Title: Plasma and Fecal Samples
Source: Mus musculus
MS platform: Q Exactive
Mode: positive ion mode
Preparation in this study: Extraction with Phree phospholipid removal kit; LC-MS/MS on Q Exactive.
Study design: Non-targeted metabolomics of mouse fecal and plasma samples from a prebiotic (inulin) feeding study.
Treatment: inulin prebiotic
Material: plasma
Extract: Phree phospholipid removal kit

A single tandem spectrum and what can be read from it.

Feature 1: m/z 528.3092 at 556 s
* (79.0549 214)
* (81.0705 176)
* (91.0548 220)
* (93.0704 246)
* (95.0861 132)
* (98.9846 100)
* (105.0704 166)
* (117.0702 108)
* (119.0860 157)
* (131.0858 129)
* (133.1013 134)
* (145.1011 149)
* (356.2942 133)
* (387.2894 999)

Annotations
1 (528.3092): Level 3: LPE 22:5 | C27H46NO7P | [M+H]+.
Peak formulas, by exact mass: 79.0549: C6H7+; 81.0705: C6H9+; 91.0548: C7H7+; 93.0704: C7H9+; 95.0861: C7H11+; 98.9846: H4O4P+; 105.0704: C8H9+; 117.0702: C9H9+; 119.0860: C9H11+; 131.0858: C10H11+; 133.1013: C10H13+; 145.1011: C11H13+; 356.2942: C24H38NO+; 387.2894: C25H39O3+
